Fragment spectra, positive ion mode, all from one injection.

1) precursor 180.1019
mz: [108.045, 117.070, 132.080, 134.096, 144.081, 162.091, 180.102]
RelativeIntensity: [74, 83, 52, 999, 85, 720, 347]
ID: Composition C10H14NO2+; not identified further. (p = 1.00). Retention 194 s.
Peak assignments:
108.045 = C6H6NO+ loss of C4H8O
117.070 = C9H9+ loss of CH5NO2
132.080 = C9H10N+ loss of CH4O2
134.096 = C9H12N+ loss of CH2O2
144.081 = C10H10N+ loss of 2 H2O
162.091 = C10H12NO+ loss of H2O
180.102 = C10H14NO2+ (precursor)

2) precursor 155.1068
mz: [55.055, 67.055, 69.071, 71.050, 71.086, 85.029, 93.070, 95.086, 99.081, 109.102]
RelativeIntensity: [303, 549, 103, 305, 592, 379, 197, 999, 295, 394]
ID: Composition C9H15O2+; not identified further. (p = 1.00). Retention 205 s.
Candidates, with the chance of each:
5-pentyl-3H-furan-2-one, CCCCCC1=CCC(=O)O1 as [M+H]+ (0.10)
4-oxononanoic acid, CCCCCC(=O)CCC(=O)O as [M+H-H2O]+ (0.06)
not listed (0.84)
Peak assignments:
55.055 = C4H7+
67.055 = C5H7+ loss of C4H8O2
69.071 = C5H9+ loss of C4H6O2
71.050 = C4H7O+ loss of C5H8O
71.086 = C5H11+ loss of C4H4O2
85.029 = C4H5O2+ loss of C5H10
93.070 = C7H9+ loss of C2H6O2
95.086 = C7H11+ loss of C2H4O2
99.081 = C6H11O+ loss of C3H4O
109.102 = C8H13+ loss of CH2O2

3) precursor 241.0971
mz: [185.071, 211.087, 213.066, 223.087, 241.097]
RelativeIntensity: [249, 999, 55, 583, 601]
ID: Ion C14H13N2O2+, likely [M+H]+ of C14H12N2O2; structure open. (p = 1.00). Retention 207 s.
Candidates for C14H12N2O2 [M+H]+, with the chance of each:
3-hydroxy-1-(9H-pyrido[3,4-b]indol-1-yl)propan-1-one, O=C(CCO)c1nccc2c1[nH]c1ccccc12 (in silico) (0.21)
not listed (0.79)
Peak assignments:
185.071 = C11H9N2O+ loss of C3H4O
211.087 = C13H11N2O+ loss of CH2O
213.066 = C12H9N2O2+ loss of C2H4
223.087 = C14H11N2O+ loss of H2O
241.097 = C14H13N2O2+ (precursor)

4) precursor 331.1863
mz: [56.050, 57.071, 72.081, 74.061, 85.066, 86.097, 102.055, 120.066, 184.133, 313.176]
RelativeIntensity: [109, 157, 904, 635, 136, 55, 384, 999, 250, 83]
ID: Ion C15H27N2O6+, likely [M+H]+ of C15H26N2O6; structure open. Class: Carboxylic acids and derivatives. (p = 0.99). Retention 203 s.
Peak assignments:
56.050 = C3H6N+
57.071 = C4H9+
72.081 = C4H10N+
74.061 = C3H8NO+
85.066 = C5H9O+
86.097 = C5H12N+
102.055 = C4H8NO2+
120.066 = C4H10NO3+
184.133 = C10H18NO2+
313.176 = C15H25N2O5+ loss of H2O

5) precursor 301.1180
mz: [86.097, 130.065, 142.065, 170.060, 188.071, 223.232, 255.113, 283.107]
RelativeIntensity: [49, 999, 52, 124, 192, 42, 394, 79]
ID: Ion C16H17N2O4+, likely [M+H]+ of C16H16N2O4; structure open. (p = 0.97). Retention 206 s.
Peak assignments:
130.065 = C9H8N+
142.065 = C10H8N+
170.060 = C11H8NO+
188.071 = C11H10NO2+
255.113 = C15H15N2O2+ loss of CH2O2

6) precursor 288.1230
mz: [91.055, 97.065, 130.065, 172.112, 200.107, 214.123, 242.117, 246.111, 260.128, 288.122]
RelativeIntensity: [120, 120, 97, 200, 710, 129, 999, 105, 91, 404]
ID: Composition C16H18NO4+; not identified further. Class: Carboxylic acids and derivatives. (p = 1.00). Retention 208 s.
Peak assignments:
91.055 = C7H7+
97.065 = C6H9O+
130.065 = C9H8N+
172.112 = C12H14N+
200.107 = C13H14NO+ loss of C3H4O3
214.123 = C14H16NO+ loss of C2H2O3
242.117 = C15H16NO2+ loss of CH2O2
260.128 = C15H18NO3+ loss of CO
288.122 = C16H18NO4+ (precursor)

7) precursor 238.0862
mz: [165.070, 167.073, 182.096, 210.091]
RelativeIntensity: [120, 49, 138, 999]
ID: Composition C15H12NO2+; not identified further. (p = 1.00). Retention 199 s.
Peak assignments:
165.070 = C13H9+ loss of C2H3NO2
182.096 = C13H12N+ loss of C2O2
210.091 = C14H12NO+ loss of CO

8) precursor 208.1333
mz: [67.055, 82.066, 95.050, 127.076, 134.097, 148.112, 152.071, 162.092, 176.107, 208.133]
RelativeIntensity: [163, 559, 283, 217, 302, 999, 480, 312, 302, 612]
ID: Composition C12H18NO2+; not identified further. (p = 0.99). Retention 215 s.
Peak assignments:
67.055 = C5H7+
82.066 = C5H8N+
95.050 = C6H7O+
127.076 = C7H11O2+ loss of C5H7N
134.097 = C9H12N+ loss of C3H6O2
148.112 = C10H14N+ loss of C2H4O2
152.071 = C8H10NO2+ loss of C4H8
162.092 = C10H12NO+ loss of C2H6O
176.107 = C11H14NO+ loss of CH4O
208.133 = C12H18NO2+ (precursor)

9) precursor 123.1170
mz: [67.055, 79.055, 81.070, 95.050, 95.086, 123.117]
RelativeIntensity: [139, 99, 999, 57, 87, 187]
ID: Composition C9H15+; not identified further. (p = 1.00). Retention 195 s.
Peak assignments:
67.055 = C5H7+ loss of C4H8
79.055 = C6H7+ loss of C3H8
81.070 = C6H9+ loss of C3H6
95.086 = C7H11+ loss of C2H4
123.117 = C9H15+ (precursor)

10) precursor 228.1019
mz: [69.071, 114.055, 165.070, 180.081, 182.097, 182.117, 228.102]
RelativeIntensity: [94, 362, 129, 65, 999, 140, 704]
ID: Composition C14H14NO2+; not identified further. (p = 1.00). Retention 196 s.
Peak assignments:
69.071 = C5H9+
114.055 = C5H8NO2+
165.070 = C13H9+ loss of CH5NO2
180.081 = C13H10N+ loss of CH4O2
182.097 = C13H12N+ loss of CH2O2
228.102 = C14H14NO2+ (precursor)

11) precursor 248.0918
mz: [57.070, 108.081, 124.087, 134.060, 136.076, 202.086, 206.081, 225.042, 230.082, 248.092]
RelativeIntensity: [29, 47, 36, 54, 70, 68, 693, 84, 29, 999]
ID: Composition C13H14NO4+; not identified further. (p = 1.00). Retention 211 s.
Peak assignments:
57.070 = C4H9+
108.081 = C7H10N+
134.060 = C8H8NO+
136.076 = C8H10NO+
206.081 = C11H12NO3+ loss of C2H2O
230.082 = C13H12NO3+ loss of H2O
248.092 = C13H14NO4+ (precursor)

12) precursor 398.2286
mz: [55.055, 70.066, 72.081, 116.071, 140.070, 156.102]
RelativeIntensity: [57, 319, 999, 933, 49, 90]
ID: Ion C19H32N3O6+, likely [M+H]+ of C19H31N3O6; structure open. Class: Carboxylic acids and derivatives. (p = 0.99). Retention 195 s.
Peak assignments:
55.055 = C4H7+
70.066 = C4H8N+
72.081 = C4H10N+
116.071 = C5H10NO2+
140.070 = C7H10NO2+
156.102 = C8H14NO2+

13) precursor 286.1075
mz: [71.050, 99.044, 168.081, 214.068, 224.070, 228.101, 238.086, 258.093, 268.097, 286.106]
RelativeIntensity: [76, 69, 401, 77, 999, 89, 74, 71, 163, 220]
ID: Ion C16H16NO4+, likely [M+H]+ of C16H15NO4; structure open. (p = 0.72). Retention 214 s.
Peak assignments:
71.050 = C4H7O+
99.044 = C5H7O2+
168.081 = C12H10N+
224.070 = C14H10NO2+ loss of C2H6O2
238.086 = C15H12NO2+ loss of CH4O2
268.097 = C16H14NO3+ loss of H2O
286.106 = C16H16NO4+ (precursor)

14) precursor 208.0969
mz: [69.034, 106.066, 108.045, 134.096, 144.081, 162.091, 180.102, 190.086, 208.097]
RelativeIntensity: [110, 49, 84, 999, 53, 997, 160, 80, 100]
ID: Composition C11H14NO3+; not identified further. (p = 0.99). Retention 203 s.
Candidates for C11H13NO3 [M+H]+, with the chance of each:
CC(C)C1C(=O)OCc2ccc(C=O)n21 (0.13)
not listed (0.87)
Peak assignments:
69.034 = C4H5O+
106.066 = C7H8N+
108.045 = C6H6NO+
134.096 = C9H12N+ loss of C2H2O3
144.081 = C10H10N+ loss of CH2O2 + H2O
162.091 = C10H12NO+ loss of CH2O2
180.102 = C10H14NO2+ loss of CO
190.086 = C11H12NO2+ loss of H2O
208.097 = C11H14NO3+ (precursor)

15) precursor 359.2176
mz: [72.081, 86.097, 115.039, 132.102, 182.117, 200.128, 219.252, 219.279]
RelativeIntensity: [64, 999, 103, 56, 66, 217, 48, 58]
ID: Ion C17H31N2O6+, likely [M+H]+ of C17H30N2O6; structure open. Class: Carboxylic acids and derivatives. (p = 0.98). Retention 204 s.
Candidates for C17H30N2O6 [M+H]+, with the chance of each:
CCC(C)C(NC(=O)C(NC(=O)CCCC(=O)O)C(C)CC)C(=O)O (in silico) (0.12)
not listed (0.88)
Peak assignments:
72.081 = C4H10N+
86.097 = C5H12N+
115.039 = C5H7O3+
132.102 = C6H14NO2+
182.117 = C10H16NO2+
200.128 = C10H18NO3+

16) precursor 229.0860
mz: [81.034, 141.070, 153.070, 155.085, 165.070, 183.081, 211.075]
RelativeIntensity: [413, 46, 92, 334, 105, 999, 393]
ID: Ion C14H13O3+, likely [M+H]+ of C14H12O3; structure open. (p = 0.89). Retention 214 s.
Peak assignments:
81.034 = C5H5O+
141.070 = C11H9+ loss of C3H4O3
153.070 = C12H9+ loss of C2H4O3
155.085 = C12H11+ loss of C2H2O3
165.070 = C13H9+ loss of CH2O2 + H2O
183.081 = C13H11O+ loss of CH2O2
211.075 = C14H11O2+ loss of H2O

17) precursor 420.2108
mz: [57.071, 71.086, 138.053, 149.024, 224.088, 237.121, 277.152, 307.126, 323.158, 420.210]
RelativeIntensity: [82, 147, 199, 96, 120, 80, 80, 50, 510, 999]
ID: Ion C19H31N3NaO6+, likely [M+Na]+ of C19H31N3O6; structure open. Class: Carboxylic acids and derivatives. (p = 0.98). Retention 197 s.
Peak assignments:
57.071 = C4H9+
71.086 = C5H11+
138.053 = C5H9NNaO2+
149.024 = C8H5O3+
224.088 = C6H14N3O6+
237.121 = C10H18N2NaO3+
277.152 = C13H22N2NaO3+
307.126 = C13H20N2NaO5+
323.158 = C14H24N2NaO5+ loss of C5H7NO
420.210 = C19H31N3NaO6+ (precursor)

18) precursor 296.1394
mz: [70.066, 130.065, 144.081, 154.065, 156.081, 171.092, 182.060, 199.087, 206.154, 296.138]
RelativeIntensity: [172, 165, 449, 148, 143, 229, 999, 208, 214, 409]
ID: Ion C17H18N3O2+, likely [M+H]+ of C17H17N3O2; structure open. (p = 0.96). Retention 210 s.
Candidates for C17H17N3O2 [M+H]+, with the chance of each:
O=C1C2Cc3c([nH]c4ccccc34)CN2C(=O)C2CCCN12 (0.48)
Cc1[nH]c2ccccc2c1C=C1NC(=O)C2CCCN2C1=O (0.05)
O=C1C2Cc3c([nH]c4ccccc34)CN2C(=O)CN1C1CC1 (0.04)
not listed (0.43)
Peak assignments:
70.066 = C4H8N+
130.065 = C9H8N+
144.081 = C10H10N+
154.065 = C11H8N+
156.081 = C11H10N+
171.092 = C11H11N2+
182.060 = C12H8NO+
199.087 = C12H11N2O+ loss of C5H7NO
296.138 = C17H18N3O2+ (precursor)

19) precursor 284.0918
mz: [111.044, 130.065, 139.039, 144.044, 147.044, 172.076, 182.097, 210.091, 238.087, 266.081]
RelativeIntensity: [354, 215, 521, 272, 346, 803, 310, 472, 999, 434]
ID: Ion C16H14NO4+, likely [M+H]+ of C16H13NO4; structure open. Class: Indoles and derivatives. (p = 0.95). Retention 195 s.
Peak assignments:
111.044 = C6H7O2+
130.065 = C9H8N+
139.039 = C7H7O3+
144.044 = C9H6NO+
147.044 = C9H7O2+
172.076 = C11H10NO+
182.097 = C13H12N+
210.091 = C14H12NO+ loss of C2H2O3
238.087 = C15H12NO2+ loss of CH2O2
266.081 = C16H12NO3+ loss of H2O

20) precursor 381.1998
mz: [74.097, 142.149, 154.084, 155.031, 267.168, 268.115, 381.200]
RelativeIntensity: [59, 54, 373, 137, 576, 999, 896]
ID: Ion C17H30N2NaO6+, likely [M+Na]+ of C17H30N2O6; structure open. (p = 0.99). Retention 197 s.
Candidates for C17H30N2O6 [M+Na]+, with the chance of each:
CC(C)CC(NC(=O)C(CC(C)C)NC(=O)CCCC(=O)O)C(=O)O (in silico) (0.14)
CCC(C)C(NC(=O)C(CC(C)C)NC(=O)CCCC(=O)O)C(=O)O (in silico) (0.03)
not listed (0.83)
Peak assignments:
74.097 = C4H12N+
154.084 = C6H13NNaO2+
155.031 = C5H8NaO4+
267.168 = C12H24N2NaO3+
268.115 = C11H19NNaO5+
381.200 = C17H30N2NaO6+ (precursor)

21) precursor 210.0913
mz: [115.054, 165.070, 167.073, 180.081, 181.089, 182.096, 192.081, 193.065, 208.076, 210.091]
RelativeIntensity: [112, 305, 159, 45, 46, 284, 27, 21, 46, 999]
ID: Composition C14H12NO+; not identified further. (p = 1.00). Retention 199 s.
Peak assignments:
115.054 = C9H7+ loss of C5H5NO
165.070 = C13H9+ loss of CH3NO
167.073 = C12H9N+•
180.081 = C13H10N+ loss of CH2O
181.089 = C13H11N+•
182.096 = C13H12N+ loss of CO
192.081 = C14H10N+ loss of H2O
193.065 = C14H9O+ loss of NH3
210.091 = C14H12NO+ (precursor)

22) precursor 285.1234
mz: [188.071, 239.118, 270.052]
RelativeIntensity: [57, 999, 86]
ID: Ion C16H17N2O3+, likely [M+H]+ of C16H16N2O3; structure open. (p = 0.92). Retention 204 s.
Candidates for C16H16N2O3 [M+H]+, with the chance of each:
3-(1H-indol-3-yl)-2-(pent-4-ynoylamino)propanoic acid, C#CCCC(=O)NC(Cc1c[nH]c2ccccc12)C(=O)O (0.44)
CC12CCC(=O)N1C(C(=O)O)Cc1c2[nH]c2ccccc12 (0.05)
not listed (0.51)
Peak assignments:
188.071 = C11H10NO2+ loss of C5H7NO
239.118 = C15H15N2O+ loss of CH2O2

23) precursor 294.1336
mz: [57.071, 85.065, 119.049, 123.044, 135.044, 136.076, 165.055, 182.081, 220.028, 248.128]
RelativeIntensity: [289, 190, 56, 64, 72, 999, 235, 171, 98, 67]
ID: Ion C15H20NO5+, likely [M+H]+ of C15H19NO5; structure open. Class: Carboxylic acids and derivatives. (p = 0.99). Retention 214 s.
Peak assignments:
57.071 = C4H9+
85.065 = C5H9O+
119.049 = C8H7O+
123.044 = C7H7O2+
135.044 = C8H7O2+
136.076 = C8H10NO+
165.055 = C9H9O3+
182.081 = C9H12NO3+
248.128 = C14H18NO3+ loss of CH2O2

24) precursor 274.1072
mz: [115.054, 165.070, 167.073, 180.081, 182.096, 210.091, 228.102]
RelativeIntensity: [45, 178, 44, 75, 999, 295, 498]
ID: Ion C15H16NO4+, likely [M+H]+ of C15H15NO4; structure open. (p = 0.97). Retention 200 s.
Peak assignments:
115.054 = C9H7+
165.070 = C13H9+
180.081 = C13H10N+ loss of C2H6O4
182.096 = C13H12N+ loss of C2H4O4
210.091 = C14H12NO+ loss of CH2O2 + H2O
228.102 = C14H14NO2+ loss of CH2O2

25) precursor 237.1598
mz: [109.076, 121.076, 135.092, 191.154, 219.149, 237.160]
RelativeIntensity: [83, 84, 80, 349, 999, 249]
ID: Ion C13H21N2O2+, likely [M+H]+ of C13H20N2O2; structure open. (p = 0.94). Retention 215 s.
Peak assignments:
109.076 = C6H9N2+
121.076 = C7H9N2+
135.092 = C8H11N2+
191.154 = C12H19N2+ loss of CH2O2
219.149 = C13H19N2O+ loss of H2O
237.160 = C13H21N2O2+ (precursor)

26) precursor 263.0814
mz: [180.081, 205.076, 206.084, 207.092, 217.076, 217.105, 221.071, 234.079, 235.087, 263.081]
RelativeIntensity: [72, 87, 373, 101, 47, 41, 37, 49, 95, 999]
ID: Composition C16H11N2O2+; not identified further. (p = 1.00). Retention 207 s.
Peak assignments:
180.081 = C13H10N+ loss of C3HNO2
205.076 = C14H9N2+ loss of C2H2O2
206.084 = C14H10N2+•
207.092 = C14H11N2+ loss of C2O2
217.076 = C15H9N2+ loss of CH2O2
221.071 = C14H9N2O+ loss of C2H2O
234.079 = C15H10N2O+•
235.087 = C15H11N2O+ loss of CO
263.081 = C16H11N2O2+ (precursor)

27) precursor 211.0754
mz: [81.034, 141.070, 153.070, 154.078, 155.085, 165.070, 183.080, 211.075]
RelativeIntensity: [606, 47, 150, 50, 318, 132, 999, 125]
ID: Composition C14H11O2+; not identified further. (p = 1.00). Retention 214 s.
Peak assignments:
81.034 = C5H5O+
141.070 = C11H9+ loss of C3H2O2
153.070 = C12H9+ loss of C2H2O2
155.085 = C12H11+ loss of C2O2
165.070 = C13H9+ loss of CH2O2
183.080 = C13H11O+ loss of CO
211.075 = C14H11O2+ (precursor)

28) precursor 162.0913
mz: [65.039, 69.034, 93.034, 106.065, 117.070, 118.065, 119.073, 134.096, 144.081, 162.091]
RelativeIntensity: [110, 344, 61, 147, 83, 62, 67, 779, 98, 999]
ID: Composition C10H12NO+; not identified further. (p = 0.97). Retention 199 s.
Peak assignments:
65.039 = C5H5+ loss of C5H7NO
69.034 = C4H5O+ loss of C6H7N
93.034 = C6H5O+ loss of C4H7N
106.065 = C7H8N+ loss of C3H4O
117.070 = C9H9+ loss of CH3NO
118.065 = C8H8N+ loss of C2H4O
134.096 = C9H12N+ loss of CO
144.081 = C10H10N+ loss of H2O
162.091 = C10H12NO+ (precursor)

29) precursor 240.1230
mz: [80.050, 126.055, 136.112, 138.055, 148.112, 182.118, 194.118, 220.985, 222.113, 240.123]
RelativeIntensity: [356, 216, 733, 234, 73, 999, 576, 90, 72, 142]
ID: Ion C12H18NO4+, likely [M+H]+ of C12H17NO4; structure open. Class: Carboxylic acids and derivatives. (p = 0.99). Retention 205 s.
Candidates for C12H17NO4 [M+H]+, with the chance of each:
2-[2-(2-hydroxyacetyl)pyrrol-1-yl]-3-methylpentanoic acid, CCC(C)C(C(=O)O)n1cccc1C(=O)CO (0.12)
not listed (0.88)
Peak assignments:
80.050 = C5H6N+
126.055 = C6H8NO2+
136.112 = C9H14N+
138.055 = C7H8NO2+
148.112 = C10H14N+ loss of C2H4O4
182.118 = C10H16NO2+ loss of C2H2O2
194.118 = C11H16NO2+ loss of CH2O2
222.113 = C12H16NO3+ loss of H2O
240.123 = C12H18NO4+ (precursor)

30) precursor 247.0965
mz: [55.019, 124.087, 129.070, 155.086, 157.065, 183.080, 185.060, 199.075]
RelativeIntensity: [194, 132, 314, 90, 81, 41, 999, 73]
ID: Composition C14H15O4+; not identified further. (p = 1.00). Retention 205 s.
Peak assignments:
55.019 = C3H3O+
129.070 = C10H9+
155.086 = C12H11+ loss of C2H4O4
157.065 = C11H9O+ loss of C3H6O3
183.080 = C13H11O+ loss of CH2O2 + H2O
185.060 = C12H9O2+ loss of C2H6O2
199.075 = C13H11O2+ loss of CH4O2

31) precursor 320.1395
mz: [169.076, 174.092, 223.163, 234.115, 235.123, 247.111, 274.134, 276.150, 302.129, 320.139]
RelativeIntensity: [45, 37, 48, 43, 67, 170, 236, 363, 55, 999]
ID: Ion C19H18N3O2+, likely [M+H]+ of C19H17N3O2; structure open. (p = 0.71). Retention 196 s.
Peak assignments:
169.076 = C11H9N2+
174.092 = C11H12NO+
234.115 = C16H14N2+•
235.123 = C16H15N2+ loss of C3H3NO2
247.111 = C16H13N3+•
274.134 = C18H16N3+ loss of CH2O2
276.150 = C18H18N3+ loss of CO2
302.129 = C19H16N3O+ loss of H2O
320.139 = C19H18N3O2+ (precursor)

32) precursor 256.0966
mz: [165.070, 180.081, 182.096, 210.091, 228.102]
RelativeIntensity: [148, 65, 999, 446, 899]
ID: Ion C15H14NO3+, likely [M+H]+ of C15H13NO3; structure open. (p = 0.80). Retention 202 s.
Candidates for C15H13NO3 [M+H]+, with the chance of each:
O=Cc1ccc2n1C(Cc1ccccc1)C(=O)OC2 (0.31)
not listed (0.69)
Peak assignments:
165.070 = C13H9+ loss of C2H5NO3
180.081 = C13H10N+ loss of C2H4O3
182.096 = C13H12N+ loss of C2H2O3
210.091 = C14H12NO+ loss of CH2O2
228.102 = C14H14NO2+ loss of CO

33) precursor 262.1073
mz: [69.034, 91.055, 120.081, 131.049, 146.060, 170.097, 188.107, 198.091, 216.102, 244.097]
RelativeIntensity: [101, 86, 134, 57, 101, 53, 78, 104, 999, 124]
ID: Composition C14H16NO4+; not identified further. (p = 1.00). Retention 208 s.
Candidates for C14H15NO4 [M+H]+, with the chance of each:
CC1CC(=O)N(C(Cc2ccccc2)C(=O)O)C1=O (0.24)
not listed (0.76)
Peak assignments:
69.034 = C4H5O+
91.055 = C7H7+
120.081 = C8H10N+
131.049 = C9H7O+
146.060 = C9H8NO+
170.097 = C12H12N+ loss of C2H4O4
188.107 = C12H14NO+ loss of C2H2O3
198.091 = C13H12NO+ loss of CH2O2 + H2O
216.102 = C13H14NO2+ loss of CH2O2
244.097 = C14H14NO3+ loss of H2O

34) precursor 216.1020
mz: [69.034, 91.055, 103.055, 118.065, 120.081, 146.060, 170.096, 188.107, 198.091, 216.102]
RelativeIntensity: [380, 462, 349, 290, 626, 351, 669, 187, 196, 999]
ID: Composition C13H14NO2+; not identified further. (p = 1.00) Co-elutes with scan 33, which gives this ion as a fragment: possibly formed in the source. Retention 207 s.
Peak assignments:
69.034 = C4H5O+
91.055 = C7H7+
103.055 = C8H7+
118.065 = C8H8N+ loss of C5H6O2
120.081 = C8H10N+ loss of C5H4O2
146.060 = C9H8NO+ loss of C4H6O
170.096 = C12H12N+ loss of CH2O2
188.107 = C12H14NO+ loss of CO
198.091 = C13H12NO+ loss of H2O
216.102 = C13H14NO2+ (precursor)

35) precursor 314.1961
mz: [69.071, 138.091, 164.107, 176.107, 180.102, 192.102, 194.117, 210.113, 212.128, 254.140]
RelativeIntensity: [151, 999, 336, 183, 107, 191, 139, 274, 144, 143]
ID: Ion C16H28NO5+, likely [M+H]+ of C16H27NO5; structure open. (p = 0.93). Retention 195 s.
Peak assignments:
69.071 = C5H9+
138.091 = C8H12NO+
164.107 = C10H14NO+
180.102 = C10H14NO2+
194.117 = C11H16NO2+
210.113 = C11H16NO3+
212.128 = C11H18NO3+
254.140 = C13H20NO4+ loss of C3H8O

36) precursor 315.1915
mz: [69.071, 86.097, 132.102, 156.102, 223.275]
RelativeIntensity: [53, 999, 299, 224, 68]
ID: Ion C15H27N2O5+, likely [M+H]+ of C15H26N2O5; structure open. (p = 0.98). Retention 215 s.
Peak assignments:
69.071 = C5H9+
86.097 = C5H12N+
132.102 = C6H14NO2+
156.102 = C8H14NO2+

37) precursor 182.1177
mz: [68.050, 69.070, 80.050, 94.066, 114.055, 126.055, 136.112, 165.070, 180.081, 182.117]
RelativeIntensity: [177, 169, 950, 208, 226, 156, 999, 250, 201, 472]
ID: Composition C10H16NO2+; not identified further. Class: Carboxylic acids and derivatives. (p = 1.00). Retention 202 s.
Peak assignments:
68.050 = C4H6N+
69.070 = C5H9+
80.050 = C5H6N+
94.066 = C6H8N+ loss of C4H8O2
114.055 = C5H8NO2+ loss of C5H8
126.055 = C6H8NO2+ loss of C4H8
136.112 = C9H14N+ loss of CH2O2
182.117 = C10H16NO2+ (precursor)

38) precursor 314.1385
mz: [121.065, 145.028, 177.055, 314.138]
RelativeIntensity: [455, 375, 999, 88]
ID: Putatively feruloyltyramine (C18H19NO4, [M+H]+): COc1cc(C=CC(=O)NCCc2ccc(O)cc2)ccc1O. Class: Benzenoids / Phenols. Retention 201 s.
Peak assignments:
121.065 = C8H9O+ (piece *CCc1ccc(O)cc1)
145.028 = C9H5O2+
177.055 = C10H9O3+ feruloyl acylium
314.138 = C18H20NO4+ (precursor)

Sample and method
The study covers: Botrytis cinerea, Bacillus subtilis
MS platform: Q Exactive HF
Run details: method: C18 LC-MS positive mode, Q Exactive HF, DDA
Data set: Botrytis-Bacillus - Interaction
Tags: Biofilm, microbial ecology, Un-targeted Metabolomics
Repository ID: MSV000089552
